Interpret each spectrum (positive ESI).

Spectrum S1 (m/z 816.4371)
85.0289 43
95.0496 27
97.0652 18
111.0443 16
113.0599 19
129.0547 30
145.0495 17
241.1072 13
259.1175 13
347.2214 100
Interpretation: Ion C40H66NO16+, likely [M+NH4]+ of C40H62O16; structure open. Estimated probability 1.00. Elutes at 6.4 min.
Annotated peaks: 347.2214 = C21H31O4+ | 259.1175 = C12H19O6+ | 241.1072 = C12H17O5+ | 145.0495 = C6H9O4+ | 129.0547 = C6H9O3+ | 113.0599 = C6H9O2+ | 111.0443 = C6H7O2+ | 97.0652 = C6H9O+ | 95.0496 = C6H7O+ | 85.0289 = C4H5O2+

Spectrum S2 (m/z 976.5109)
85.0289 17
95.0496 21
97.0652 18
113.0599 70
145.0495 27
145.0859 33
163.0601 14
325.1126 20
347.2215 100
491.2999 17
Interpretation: Ion C47H78NO20+, likely [M+NH4]+ of C47H74O20; structure open. Estimated probability 0.99. Elutes at 6.4 min.
Annotated peaks: 491.2999 = C28H43O7+ | 347.2215 = C21H31O4+ | 325.1126 = C12H21O10+ | 163.0601 = C6H11O5+ | 145.0859 = C7H13O3+ | 145.0495 = C6H9O4+ | 113.0599 = C6H9O2+ | 97.0652 = C6H9O+ | 95.0496 = C6H7O+ | 85.0289 = C4H5O2+

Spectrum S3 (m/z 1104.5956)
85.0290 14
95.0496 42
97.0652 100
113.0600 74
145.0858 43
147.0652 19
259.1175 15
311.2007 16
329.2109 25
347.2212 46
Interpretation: Ion C54H90NO22+, likely [M+NH4]+ of C54H86O22; structure open. Estimated probability 0.98. Elutes at 6.4 min.
Annotated peaks: 347.2212 = C21H31O4+ | 329.2109 = C21H29O3+ | 311.2007 = C21H27O2+ | 259.1175 = C12H19O6+ | 147.0652 = C6H11O4+ | 145.0858 = C7H13O3+ | 113.0600 = C6H9O2+ | 97.0652 = C6H9O+ | 95.0496 = C6H7O+ | 85.0290 = C4H5O2+

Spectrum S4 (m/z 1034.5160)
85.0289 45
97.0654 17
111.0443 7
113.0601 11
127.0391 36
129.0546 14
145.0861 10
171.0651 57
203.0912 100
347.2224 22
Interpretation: Ion C49H80NO22+, likely [M+NH4]+ of C49H76O22; structure open. Estimated probability 0.96. Elutes at 6.4 min.
Annotated peaks: 347.2224 = C21H31O4+ | 203.0912 = C9H15O5+ | 171.0651 = C8H11O4+ | 145.0861 = C7H13O3+ | 129.0546 = C6H9O3+ | 127.0391 = C6H7O3+ | 113.0601 = C6H9O2+ | 111.0443 = C6H7O2+ | 97.0654 = C6H9O+ | 85.0289 = C4H5O2+

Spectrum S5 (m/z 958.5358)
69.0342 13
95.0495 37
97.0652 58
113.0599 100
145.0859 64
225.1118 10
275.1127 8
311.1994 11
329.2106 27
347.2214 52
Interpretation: Ion C48H80NO18+, likely [M+NH4]+ of C48H76O18; structure open. Estimated probability 0.98. Elutes at 6.5 min.
Structure candidates for C48H76O18 [M+NH4]+, most likely first: COC1CC(OC2CCC3(C)C(=CCC4C3CCC3(C)C5C6COC5(C)OC43O6)C2)OC(C)C1OC1CC(OC)C(OC2CC(OC)C(OC3OC(CO)C(O)C(O)C3O)C(C)O2)C(C)O1 (in silico): 9% | COC1CC(OC2CCC3(C)C(=CCC45OC(C)C6CCC(=O)C6(C)C(CC43)O5)C2)OC(C)C1OC1CC(OC)C(OC2CC(OC)C(OC3OC(CO)C(O)C(O)C3O)C(C)O2)C(C)O1 (in silico): 7% | other: 84%
Annotated peaks: 347.2214 = C21H31O4+ | 329.2106 = C21H29O3+ | 311.1994 = C21H27O2+ | 275.1127 = C12H19O7+ | 225.1118 = C12H17O4+ | 145.0859 = C7H13O3+ | 113.0599 = C6H9O2+ | 97.0652 = C6H9O+ | 95.0495 = C6H7O+ | 69.0342 = C4H5O+

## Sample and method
Organism: Pachypodium horombense
MS platform: Orbitrap Fusion
Setting: botanical garden, adult live plants
Material: leaf
Dataset: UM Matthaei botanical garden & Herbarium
Keywords: Plant peptides
